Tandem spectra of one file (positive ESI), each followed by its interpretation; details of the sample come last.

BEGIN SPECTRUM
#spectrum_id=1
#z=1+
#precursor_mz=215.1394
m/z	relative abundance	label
70.0655	100	C4H8N+
71.0689	4
72.0812	11	C4H10N+
84.0810	3
100.0758	14	C5H10NO+
112.0759	3
113.0347	5	C4H5N2O2+
116.0708	14	C5H10NO2+ (loss of C5H9NO)
152.0708	4
156.0658	3
170.0813	3
197.0922	3
198.0761	4
215.1394	30	C10H19N2O3+ (precursor)
END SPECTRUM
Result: Ion C10H19N2O3+, likely [M+H]+ of C10H18N2O3; structure open. Observed at 0.4 min.
Structure candidates for C10H18N2O3 [M+H]+, most likely first: 16% H-Pro-Val-OH, CC(C)C(NC(=O)C1CCCN1)C(=O)O | 84% none of these

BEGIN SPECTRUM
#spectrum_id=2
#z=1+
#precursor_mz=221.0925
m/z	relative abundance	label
128.0708	20	C6H10NO2+ (loss of C5H3NO)
130.0654	40	C9H8N+ (loss of C2H5NO3)
132.0446	15	C8H6NO+ (loss of C3H7NO2)
133.0320	7
145.0498	6
157.0763	54	C10H9N2+ (loss of CH2O2 + H2O)
158.0603	61	C10H8NO+ (loss of CH5NO2)
159.0637	6
175.0869	100	C10H11N2O+ (loss of CH2O2)
176.0746	11
176.0901	11
203.0817	47	C11H11N2O2+ (loss of H2O)
204.0853	6
221.0924	11	C11H13N2O3+ (precursor)
END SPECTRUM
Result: Ion C11H13N2O3+, likely [M+H]+ of C11H12N2O3; structure open. Observed at 0.4 min.
Structure candidates for C11H12N2O3 [M+H]+, most likely first: 33% Oxindolylalanine, NC(CC1C(=O)Nc2ccccc21)C(=O)O | 12% O=C(O)C1CC2(O)c3ccccc3NC2N1 | 5% O=CC1CC2(O)c3ccccc3NC2(O)N1 | 50% none of these

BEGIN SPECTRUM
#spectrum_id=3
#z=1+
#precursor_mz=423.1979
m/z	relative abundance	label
81.0337	12	C5H5O+
86.0966	46	C5H12N+
148.0607	16	C5H10NO4+
164.1072	37	C10H14NO+
196.1335	14	C11H18NO2+
202.0712	8	C8H12NO5+
212.1283	11	C11H18NO3+
226.0714	16	C10H12NO5+
230.1391	21	C11H20NO4+
261.1446	15	C11H21N2O5+
339.1555	100	C16H23N2O6+ (loss of CH8O4)
340.1590	19
369.1660	15	C17H25N2O7+ (loss of 3 H2O)
387.1768	34	C17H27N2O8+ (loss of 2 H2O)
END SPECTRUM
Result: Ion C17H31N2O10+, likely [M+H]+ of C17H30N2O10; structure open. Likely class: Carboxylic acids and derivatives. Observed at 0.4 min.
Structure candidates for C17H30N2O10 [M+H]+, most likely first: 14% N-Fructosyl isoleucylglutamate, CCC(C)C(NCC1(O)OCC(O)C(O)C1O)C(=O)NC(CCC(=O)O)C(=O)O | 10% CC(C)CC(NCC(=O)C(O)C(O)C(O)CO)C(=O)NC(CCC(=O)O)C(=O)O (in silico) | 76% none of these

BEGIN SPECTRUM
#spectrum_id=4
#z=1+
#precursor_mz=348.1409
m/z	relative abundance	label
70.0291	19	C3H4NO+
72.0811	100	C4H10N+
84.0810	23	C5H10N+
86.0966	18	C5H12N+
88.0395	65	C3H6NO2+
118.0864	57	C5H12NO2+
126.0914	14	C7H12NO+
130.0501	32	C5H8NO3+
157.0610	17	C6H9N2O3+
158.0450	50	C6H8NO4+
185.0559	62	C7H9N2O4+
203.0664	23	C7H11N2O5+
205.0822	17	C7H13N2O5+
231.0615	58	C8H11N2O6+
END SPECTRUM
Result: Ion C13H22N3O8+, likely [M+H]+ of C13H21N3O8; structure open. Observed at 0.4 min.
Structure candidates for C13H21N3O8 [M+H]+, most likely first: 47% Asp-Asp-Val, CC(C)C(NC(=O)C(CC(=O)O)NC(=O)C(N)CC(=O)O)C(=O)O | 53% none of these

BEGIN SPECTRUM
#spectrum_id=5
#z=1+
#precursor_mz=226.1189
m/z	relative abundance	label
70.0655	49	C4H8N+
71.0688	2
84.0446	9	C4H6NO+
128.0708	3
167.0705	5	C9H11O3+ (loss of CH5N3)
181.0974	34	C9H13N2O2+ (loss of CH3NO)
182.1008	3
209.0923	100	C10H13N2O3+ (loss of NH3)
210.0959	12
226.1190	3	C10H16N3O3+ (precursor)
END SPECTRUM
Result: Composition C10H16N3O3+; not identified further. Observed at 0.4 min.

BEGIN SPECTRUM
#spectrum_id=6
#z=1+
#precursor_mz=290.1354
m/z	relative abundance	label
70.0291	25	C3H4NO+
72.0811	100	C4H10N+
100.0395	8	C4H6NO2+
116.0708	11	C5H10NO2+
118.0864	63	C5H12NO2+
127.0504	31	C5H7N2O2+
129.1024	35	C6H13N2O+
145.0610	47	C5H9N2O3+
170.0815	8	C8H12NO3+
173.0559	34	C6H9N2O4+
175.1079	23	C7H15N2O3+
181.0973	10	C9H13N2O2+
204.1022	10
226.1190	54	C10H16N3O3+ (loss of CH2O2 + H2O)
END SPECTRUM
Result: Ion C11H20N3O6+, likely [M+H]+ of C11H19N3O6; structure open. Observed at 0.4 min.
Structure candidates for C11H19N3O6 [M+H]+, most likely first: 14% Asp-Gly-Val, CC(C)C(NC(=O)CNC(=O)C(N)CC(=O)O)C(=O)O | 4% CC(C)C(NC(=O)CNC(=O)CC(N)C(=O)O)C(=O)O (in silico) | 82% none of these

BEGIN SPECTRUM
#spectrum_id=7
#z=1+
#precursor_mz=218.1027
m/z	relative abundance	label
55.0548	6	C4H7+
72.0811	100	C4H10N+
73.0845	7
84.0810	23	C5H10N+
85.0286	16	C4H5O2+
100.0758	7	C5H10NO+
126.0915	21	C7H12NO+ (loss of C2H4O4)
144.1021	46	C7H14NO2+ (loss of C2H2O3)
159.0290	10	C6H7O5+ (loss of C3H9N)
159.0953	13
160.0794	14
172.0970	83	C8H14NO3+ (loss of CH2O2)
173.1004	7
200.0919	41	C9H14NO4+ (loss of H2O)
END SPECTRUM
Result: Ion C9H16NO5+, likely [M+H]+ of C9H15NO5; structure open. Observed at 0.4 min.
Structure candidates for C9H15NO5 [M+H]+, most likely first: 19% 2-(3-carboxypropanoylamino)-3-methylbutanoic acid, CC(C)C(NC(=O)CCC(=O)O)C(=O)O | 7% 2-(2-carboxypropanoylamino)-3-methylbutanoic acid, CC(C(=O)O)C(=O)NC(C(=O)O)C(C)C | 74% none of these

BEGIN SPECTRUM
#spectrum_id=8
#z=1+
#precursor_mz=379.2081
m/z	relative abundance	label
72.0811	41	C4H10N+
150.0916	34	C9H12NO+
180.1021	8	C10H14NO2+
182.1178	16	C10H16NO2+
196.0970	15	C10H14NO3+
198.1126	13	C10H16NO3+
216.1234	24	C10H18NO4+
217.1550	20	C10H21N2O3+
249.1601	8	C14H21N2O2+
295.1656	100	C15H23N2O4+ (loss of CH8O4)
296.1693	17
325.1762	19	C16H25N2O5+ (loss of 3 H2O)
343.1869	33	C16H27N2O6+ (loss of 2 H2O)
361.1976	12	C16H29N2O7+ (loss of H2O)
END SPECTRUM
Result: Ion C16H31N2O8+, likely [M+H]+ of C16H30N2O8; structure open. Observed at 0.4 min.
Structure candidates for C16H30N2O8 [M+H]+, most likely first: 12% CC(C)C(NC(=O)C(NCC(=O)C(O)C(O)C(O)CO)C(C)C)C(=O)O (in silico) | 4% CC(C)C(NC(=O)C(NCC1(O)OC(CO)C(O)C1O)C(C)C)C(=O)O (in silico) | 84% none of these

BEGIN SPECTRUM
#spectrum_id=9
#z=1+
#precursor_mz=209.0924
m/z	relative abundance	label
70.0655	60	C4H8N+
84.0446	15	C4H6NO+
86.0966	3
87.0442	7	C4H7O2+
93.0701	4
105.0337	12	C7H5O+
121.0650	100	C8H9O+ (loss of C2H4N2O2)
122.0682	3
123.0917	3
149.0600	26	C9H9O2+ (loss of CH4N2O)
181.0974	30	C9H13N2O2+ (loss of CO)
182.0813	7	C9H12NO3+ (loss of HCN)
182.1006	3
209.0923	22	C10H13N2O3+ (precursor)
END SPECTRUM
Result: Composition C10H13N2O3+; not identified further. Observed at 0.4 min.

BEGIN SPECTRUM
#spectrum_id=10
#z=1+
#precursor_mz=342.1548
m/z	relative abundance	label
70.0655	21	C4H8N+
72.0812	7	C4H10N+
84.0810	8	C5H10N+
85.0286	7	C4H5O2+
105.0336	46	C7H5O+
116.0707	54	C5H10NO2+
118.0863	7	C5H12NO2+
121.0649	100	C8H9O+
122.0681	8
150.0916	10	C9H12NO+
163.0756	77	C10H11O2+
264.1233	10	C14H18NO4+ (loss of C2H6O3)
324.1445	66	C16H22NO6+ (loss of H2O)
325.1479	14
END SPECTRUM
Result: Ion C16H24NO7+, likely [M+H]+ of C16H23NO7; structure open. Observed at 0.5 min.

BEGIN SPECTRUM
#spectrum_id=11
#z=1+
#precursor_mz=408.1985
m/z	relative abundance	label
70.0655	29	C4H8N+
86.0966	26	C5H12N+
96.0445	100	C5H6NO+
105.0700	35	C8H9+
126.0551	45	C6H8NO2+
144.0657	82	C6H10NO3+
166.0865	71	C9H12NO2+
181.0975	27	C9H13N2O2+
187.1080	25	C8H15N2O3+
212.0919	64	C10H14NO4+
229.1188	37	C10H17N2O4+
324.1559	92	C15H22N3O5+ (loss of CH8O4)
354.1661	41	C16H24N3O6+ (loss of 3 H2O)
372.1772	25	C16H26N3O7+ (loss of 2 H2O)
END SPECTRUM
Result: Ion C16H30N3O9+, likely [M+H]+ of C16H29N3O9; structure open. Observed at 0.5 min.

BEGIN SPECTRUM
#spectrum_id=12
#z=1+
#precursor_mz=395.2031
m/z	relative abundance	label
58.0657	12	C3H8N+
74.0604	16	C3H8NO+
86.0966	17	C5H12N+
110.0602	8	C6H8NO+
132.1021	20	C6H14NO2+
136.0395	12	C7H6NO2+
184.0606	9	C8H10NO4+
215.1393	12	C10H19N2O3+
233.1498	18	C10H21N2O4+
311.1605	100	C15H23N2O5+ (loss of CH8O4)
312.1638	19
341.1711	20	C16H25N2O6+ (loss of 3 H2O)
359.1816	12	C16H27N2O7+ (loss of 2 H2O)
377.1923	8	C16H29N2O8+ (loss of H2O)
END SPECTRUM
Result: Ion C16H31N2O9+, likely [M+H]+ of C16H30N2O9; structure open. Observed at 0.5 min.

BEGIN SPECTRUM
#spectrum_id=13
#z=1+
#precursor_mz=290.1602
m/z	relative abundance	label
55.0548	3	C4H7+
60.0813	28	C3H10N+
83.0494	6	C5H7O+
85.0286	98	C4H5O2+
86.0320	3
101.0599	17	C5H9O2+
111.0442	54	C6H7O2+
116.0708	3
129.0548	30	C6H9O3+
144.1022	7	C7H14NO2+
147.0654	12
213.0760	27	C10H13O5+ (loss of C3H11NO)
231.0866	18	C10H15O6+ (loss of C3H9N)
290.1602	100	C13H24NO6+ (precursor)
END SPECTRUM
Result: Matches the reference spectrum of CAR 6:1;O2: C13H23NO6, ion [M+H]+. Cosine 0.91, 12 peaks. Observed at 0.5 min.

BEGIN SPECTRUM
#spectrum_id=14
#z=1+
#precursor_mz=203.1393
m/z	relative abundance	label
70.0655	19	C4H8N+
72.0812	26	C4H10N+
85.0287	9	C4H5O2+
86.0966	100	C5H12N+
100.0758	45	C5H10NO+
109.0649	9	C7H9O+ (loss of C2H10N2O2)
112.0759	14	C6H10NO+ (loss of C3H9NO2)
132.1021	92	C6H14NO2+ (loss of C3H5NO)
140.0709	8	C7H10NO2+ (loss of C2H9NO)
144.0657	9	C6H10NO3+ (loss of C3H9N)
157.1339	33	C8H17N2O+ (loss of CH2O2)
158.0814	19	C7H12NO3+ (loss of C2H7N)
158.1178	31	C8H16NO2+ (loss of CH3NO)
158.1542	9
END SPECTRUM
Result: Composition C9H19N2O3+; not identified further. Observed at 0.5 min.

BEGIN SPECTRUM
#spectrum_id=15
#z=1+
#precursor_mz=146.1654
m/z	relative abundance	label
58.0657	6	C3H8N+ (loss of C4H12N2)
72.0812	100	C4H10N+ (piece *CCCCN)
73.0845	4
75.0920	9	C3H11N2+ (loss of C4H9N)
84.0446	5
84.0810	7
112.1122	26
113.1156	2
123.9646	3
129.1388	17	C7H17N2+ (loss of NH3)
130.0501	2
146.1654	14	C7H20N3+ (precursor)
END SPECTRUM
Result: spermidine, C7H19N3, [M+H]+, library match (level 2). SMILES NCCCCNCCCN. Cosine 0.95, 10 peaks. Observed at 0.6 min.

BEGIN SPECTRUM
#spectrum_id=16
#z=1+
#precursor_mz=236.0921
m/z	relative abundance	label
72.0811	5	C4H10N+
90.9766	3
120.0809	80	C8H10N+
123.0555	5
129.0700	4
145.0649	4
146.0966	83	C10H12N+ (loss of C2H2O4)
147.0999	9
172.0759	7	C11H10NO+ (loss of CH2O2 + H2O)
174.0915	100	C11H12NO+ (loss of CH2O3)
175.0949	12
190.0863	8	C11H12NO2+ (loss of CH2O2)
213.9230	4
236.0919	25	C12H14NO4+ (precursor)
END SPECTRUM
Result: Ion C12H14NO4+, likely [M+H]+ of C12H13NO4; structure open. Observed at 0.6 min.
Structure candidates for C12H13NO4 [M+H]+, most likely first: 14% 2-(2-oxopropanoylamino)-3-phenylpropanoic acid, CC(=O)C(=O)NC(Cc1ccccc1)C(=O)O | 5% 2-(ethenoxycarbonylamino)-3-phenylpropanoic acid, C=COC(=O)NC(Cc1ccccc1)C(=O)O | 81% none of these

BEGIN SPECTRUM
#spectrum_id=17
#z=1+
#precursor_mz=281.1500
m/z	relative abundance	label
58.0656	2	C3H8N+
59.0734	1
60.0813	7	C3H10N+
72.0811	1	C4H10N+
107.0492	2	C7H7O+
134.0602	8	C8H8NO+
136.0759	3	C8H10NO+
144.0657	2	C6H10NO3+
148.0758	1	C9H10NO+
166.0725	5
176.0707	2	C10H10NO2+
235.1443	21	C13H19N2O2+ (loss of CH2O2)
236.1478	3
281.1498	100	C14H21N2O4+ (precursor)
END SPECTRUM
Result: Best ion formula, uncertain: C14H21N2O4+. Observed at 0.6 min.

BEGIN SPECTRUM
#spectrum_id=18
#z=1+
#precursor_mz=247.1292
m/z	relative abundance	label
70.0291	31	C3H4NO+
74.0240	14	C2H4NO2+
86.0966	100	C5H12N+
87.1000	8
88.0395	9	C3H6NO2+
104.0530	9
132.1021	34	C6H14NO2+
155.1180	16	C8H15N2O+ (loss of C2H4O4)
184.0427	10
184.0969	7	C9H14NO3+ (loss of CH5NO2)
201.1034	8
201.1235	91	C9H17N2O3+ (loss of CH2O2)
202.1269	11
247.1291	22	C10H19N2O5+ (precursor)
END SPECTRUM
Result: Ion C10H19N2O5+, likely [M+H]+ of C10H18N2O5; structure open. Observed at 0.7 min.
Structure candidates for C10H18N2O5 [M+H]+, most likely first: 43% beta-Aspartylleucine, CC(C)CC(NC(=O)CC(N)C(=O)O)C(=O)O | 3% Asp-Ile, CCC(C)C(NC(=O)C(N)CC(=O)O)C(=O)O | 54% none of these

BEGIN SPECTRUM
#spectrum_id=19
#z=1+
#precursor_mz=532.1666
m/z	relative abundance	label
70.0654	4
81.0337	6	C5H5O+
85.0286	4	C4H5O2+
91.8918	4
97.0282	4
109.0286	8	C6H5O2+
127.0393	6	C6H7O3+
162.0552	100	C9H8NO2+
163.0585	11
190.0501	22	C10H8NO3+
208.0607	23	C10H10NO4+
215.1396	5
270.0772	3
334.0922	16	C16H16NO7+
END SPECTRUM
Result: Ion C22H30NO14+, likely [M+H]+ of C22H29NO14; structure open. Observed at 0.7 min.

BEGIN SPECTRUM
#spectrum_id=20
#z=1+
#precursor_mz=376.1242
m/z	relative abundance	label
85.0285	2
86.0966	12
113.0234	2
137.0599	11	C8H9O2+
141.0184	2
148.0606	6
165.0549	100	C9H9O3+
166.0581	11
183.0654	50	C9H11O4+
184.0687	6
201.1235	17
293.1497	2
311.1602	3
END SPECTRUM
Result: Ion C15H22NO10+, likely [M+NH4]+ of C15H18O10; structure open. Observed at 0.7 min.
Structure candidates for C15H18O10 [M+NH4]+, most likely first: 8% O=C(O)CCc1cc(O)cc(OC2OC(C(=O)O)C(O)C(O)C2O)c1 | 3% O=C(CCc1cc(O)cc(O)c1)OC1OC(C(=O)O)C(O)C(O)C1O (in silico) | 89% none of these

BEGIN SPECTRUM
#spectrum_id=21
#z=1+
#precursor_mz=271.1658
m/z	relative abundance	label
68.0499	14	C4H6N+
70.0656	11	C4H8N+
84.0446	7	C4H6NO+
86.0966	14	C5H12N+
112.0758	100	C6H10NO+
114.0916	20	C6H12NO+
127.0391	24	C6H7O3+
128.1071	8	C7H14NO+
140.0707	13	C7H10NO2+
154.1229	9	C9H16NO+
183.1494	15	C10H19N2O+ (loss of C3H4O3)
211.1443	49	C11H19N2O2+ (loss of C2H4O2)
225.1607	13	C12H21N2O2+ (loss of CH2O2)
271.1657	19	C13H23N2O4+ (precursor)
END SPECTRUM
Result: Ion C13H23N2O4+, likely [M+H]+ of C13H22N2O4; structure open. Observed at 0.7 min.

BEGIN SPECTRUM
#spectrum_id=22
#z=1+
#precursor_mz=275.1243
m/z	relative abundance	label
70.0655	3
72.0811	60	C4H10N+
74.0240	3
84.0810	7	C5H10N+
88.0395	6	C3H6NO2+
112.1123	3
114.0915	100	C6H12NO+
115.0948	9
116.0708	6	C5H10NO2+
134.0450	25	C4H8NO4+
142.0865	27	C7H12NO2+
158.1179	4
259.1441	7
259.1658	3
END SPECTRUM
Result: Ion C11H19N2O6+, likely [M+H]+ of C11H18N2O6; structure open. Likely class: Carboxylic acids and derivatives. Observed at 0.7 min.

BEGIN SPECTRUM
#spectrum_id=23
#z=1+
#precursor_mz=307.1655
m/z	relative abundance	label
58.0657	3	C3H8N+
84.0809	4	C5H10N+
128.1072	1	C7H14NO+
130.0865	1	C6H12NO2+
137.1076	2	C8H13N2+
157.0762	1
203.0816	2	C11H11N2O2+
216.1022	1	C13H14NO2+ (loss of C3H9NO2)
225.0636	5
227.0796	2
261.1601	20	C15H21N2O2+ (loss of CH2O2)
262.1635	3
264.2077	1
307.1655	100	C16H23N2O4+ (precursor)
END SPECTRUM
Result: Composition C16H23N2O4+; not identified further. Observed at 0.7 min.

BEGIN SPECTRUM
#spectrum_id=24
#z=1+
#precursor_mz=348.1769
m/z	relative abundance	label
74.0604	5	C3H8NO+
86.0966	63	C5H12N+
104.0530	7
120.0658	14	C4H10NO3+
155.1178	7	C8H15N2O+
181.0608	6	C8H9N2O3+
199.0714	6	C8H11N2O4+
201.1235	100	C9H17N2O3+
202.1271	10
215.1392	5	C10H19N2O3+
219.0979	8	C8H15N2O5+
229.1185	12	C10H17N2O4+
325.0341	6
330.1666	5	C14H24N3O6+ (loss of H2O)
END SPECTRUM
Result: Ion C14H26N3O7+, likely [M+H]+ of C14H25N3O7; structure open. Observed at 0.7 min.
Structure candidates for C14H25N3O7 [M+H]+, most likely first: 20% Asp-Leu-Thr, CC(C)CC(NC(=O)C(N)CC(=O)O)C(=O)NC(C(=O)O)C(C)O | 13% Asp-Ile-Thr, CCC(C)C(NC(=O)C(N)CC(=O)O)C(=O)NC(C(=O)O)C(C)O | 67% none of these

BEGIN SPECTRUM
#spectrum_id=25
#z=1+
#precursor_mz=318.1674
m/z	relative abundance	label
84.0810	10	C5H10N+
86.0966	69	C5H12N+
116.0708	11	C5H10NO2+
129.1024	15	C6H13N2O+
141.0660	4	C6H9N2O2+
146.0602	5	C9H8NO+
155.1183	6	C8H15N2O+
184.0965	8	C9H14NO3+
185.1007	7
201.1236	100	C9H17N2O3+
202.1274	10
211.0871	8
229.1189	16	C10H17N2O4+ (loss of C3H7NO2)
301.1190	11
END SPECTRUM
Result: Ion C13H24N3O6+, likely [M+H]+ of C13H23N3O6; structure open. Observed at 0.8 min.
Structure candidates for C13H23N3O6 [M+H]+, most likely first: 16% Asp-Ile-Ala, CCC(C)C(NC(=O)C(N)CC(=O)O)C(=O)NC(C)C(=O)O | 9% Leu-Asp-Ala, CC(C)CC(N)C(=O)NC(CC(=O)O)C(=O)NC(C)C(=O)O | 7% Asp-Leu-Ala, CC(C)CC(NC(=O)C(N)CC(=O)O)C(=O)NC(C)C(=O)O | 4% Ile-Asp-Ala, CCC(C)C(N)C(=O)NC(CC(=O)O)C(=O)NC(C)C(=O)O | 64% none of these

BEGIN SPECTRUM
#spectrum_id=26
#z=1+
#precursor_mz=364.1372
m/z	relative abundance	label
57.0704	12	C4H9+
72.0811	9	C4H10N+
86.0967	19	C5H12N+
136.0759	12	C8H10NO+
160.0736	15	C8H11NNaO+
170.0812	10	C8H12NO3+
177.0549	9	C10H9O3+
185.0423	100	C6H10NaO5+
202.0839	46	C10H13NNaO2+
232.0946	10	C11H15NNaO3+
281.1499	42
311.1605	30
329.1708	9
364.1372	30	C16H23NNaO7+ (precursor)
END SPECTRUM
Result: Ion C16H23NNaO7+, likely [M+Na]+ of C16H23NO7; structure open. Another ion of the same compound would help confirm this. Observed at 0.8 min.

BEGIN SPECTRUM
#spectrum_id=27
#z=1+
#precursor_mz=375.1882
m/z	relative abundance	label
70.0292	32	C3H4NO+
72.0811	16	C4H10N+
84.0446	33	C4H6NO+
86.0966	71	C5H12N+
87.0554	22	C3H7N2O+
129.0660	45	C5H9N2O2+
132.1019	31	C6H14NO2+
133.0609	100	C4H9N2O3+
165.0548	41	C9H9O3+
183.0653	20	C9H11O4+
198.0875	18	C8H12N3O3+
216.0985	13	C8H14N3O4+
226.0826	13	C9H12N3O4+
244.0933	55	C9H14N3O5+
END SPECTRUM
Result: Ion C15H27N4O7+, likely [M+H]+ of C15H26N4O7; structure open. Observed at 0.8 min.

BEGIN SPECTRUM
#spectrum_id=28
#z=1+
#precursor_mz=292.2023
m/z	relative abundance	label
72.0812	60	C4H10N+
112.1123	3	C7H14N+
118.0864	4
129.1387	3
146.1654	5
147.0443	56	C9H7O2+
148.0476	5
204.1023	100	C12H14NO2+ (loss of C4H12N2)
205.1057	15
221.1288	8	C12H17N2O2+ (loss of C4H9N)
234.0765	7
275.1759	33	C16H23N2O2+ (loss of NH3)
276.1794	7
292.2024	22	C16H26N3O2+ (precursor)
END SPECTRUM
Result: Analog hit: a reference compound | NCCCCNCCCNC(=O)C=Cc1ccccc1 | [M+H]+ | delta +15.9949 | +O. (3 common, 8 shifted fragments) That gives C16H25N3O2 ([M+H]+). Suggests an extra oxygen (hydroxylated or oxidized form). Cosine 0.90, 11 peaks. Observed at 0.8 min.

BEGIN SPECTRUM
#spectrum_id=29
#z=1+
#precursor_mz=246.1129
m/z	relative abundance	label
70.0655	13	C4H8N+
72.0811	13	C4H10N+
86.0966	13
108.0445	11	C6H6NO+
112.0871	6
118.0864	14
121.0650	100	C8H9O+
122.0684	9
126.0552	57	C6H8NO2+
132.1020	6
160.0759	12	C10H10NO+ (loss of C4H6O2)
201.1023	5
201.1234	7
246.1128	15	C14H16NO3+ (precursor)
END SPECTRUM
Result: Composition C14H16NO3+; not identified further. Observed at 0.9 min.

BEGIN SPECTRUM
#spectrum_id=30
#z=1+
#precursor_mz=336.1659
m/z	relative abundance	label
86.0966	39	C5H12N+
88.0394	20	C3H6NO2+
125.0473	87	C6H7NO2+•
132.1020	16	C6H14NO2+
138.0554	16	C7H8NO2+
184.0608	18	C8H10NO4+
194.1178	53	C11H16NO2+
212.1284	15	C11H18NO3+
240.1234	60	C12H18NO4+ (loss of C2H8O4)
272.1495	62	C13H22NO5+ (loss of CH2O2 + H2O)
300.1444	100	C14H22NO6+ (loss of 2 H2O)
301.1484	18
318.1554	75	C14H24NO7+ (loss of H2O)
319.1577	16
END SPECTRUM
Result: Ion C14H26NO8+, likely [M+H]+ of C14H25NO8; structure open. Likely class: Carboxylic acids and derivatives. Observed at 0.9 min.

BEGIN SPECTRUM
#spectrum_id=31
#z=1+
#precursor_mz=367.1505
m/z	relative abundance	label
85.0286	14	C4H5O2+
130.0653	22	C9H8N+
132.0810	15	C9H10N+
144.0810	32	C10H10N+
146.0603	37	C9H8NO+
156.0811	30	C11H10N+
188.0708	81	C11H10NO2+
202.0864	16	C12H12NO2+
218.0662	14	C8H12NO6+
229.0975	100	C13H13N2O2+
258.1129	20	C15H16NO3+
276.1235	23	C15H18NO4+ (loss of C2H5NO3)
332.1136	37	C17H18NO6+ (loss of H2O + NH3)
349.1399	38
END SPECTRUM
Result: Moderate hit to 1-beta-D-Glucopyranosyl-L-tryptophan, NC(Cc1cn(C2OC(CO)C(O)C(O)C2O)c2ccccc12)C(=O)O; C17H22N2O7 as [M+H]+. The formula is firmer than the structure. Observed at 0.9 min.

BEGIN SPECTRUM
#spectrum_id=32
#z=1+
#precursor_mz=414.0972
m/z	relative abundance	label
84.0445	10	C4H6NO+
130.0653	25	C9H8N+
132.0810	29	C9H10N+
144.0809	26	C10H10N+
148.0605	7	C5H10NO4+
157.0763	32	C10H9N2+
159.0919	100	C10H11N2+
160.0953	12
162.0548	11	C9H8NO2+
170.0602	26
317.1136	65	C16H17N2O5+ (loss of H3NO3S)
318.1168	9
332.1244	33	C16H18N3O5+ (loss of H2O3S)
334.1401	19	C16H20N3O5+ (loss of SO3)
END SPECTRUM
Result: Ion C16H20N3O8S+, likely [M+H]+ of C16H19N3O8S; structure open. Observed at 1.0 min.
Structure candidates for C16H19N3O8S [M+H]+, most likely first: 7% O=C(O)CCC(NC(=O)C(Cc1c[nH]c2ccccc12)NS(=O)(=O)O)C(=O)O (in silico) | 4% NC(Cc1c[nH]c2ccccc12)C(=O)NC(CCC(=O)OS(=O)(=O)O)C(=O)O (in silico) | 3% NC(Cc1cn(S(=O)(=O)O)c2ccccc12)C(=O)NC(CCC(=O)O)C(=O)O (in silico) | 86% none of these

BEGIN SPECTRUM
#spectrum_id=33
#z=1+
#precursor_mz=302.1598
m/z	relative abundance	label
60.0813	23	C3H10N+
72.0811	19	C4H10N+
84.0810	20	C5H10N+
85.0286	100	C4H5O2+
86.0966	62	C5H12N+
105.0700	22	C8H9+
113.0598	21	C6H9O2+
126.0916	31	C7H12NO+
163.0756	20	C10H11O2+
167.0163	25
197.0809	44	C10H13O4+
213.0217	49
285.1807	22
302.1605	79	C14H24NO6+ (precursor)
END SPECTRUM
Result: Lipid: CAR 7:2;O2 (C14H23NO6, [M+H]+). Only the carbons, unsaturation and extra oxygens of the chain are known. Observed at 1.0 min.

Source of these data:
Species: Mus musculus
Acquired on: Q Exactive
Method: C18 positive mode DDA Q Exactive
Material: feces
Title: Maternal Infant Mouse Antibiotics
MassIVE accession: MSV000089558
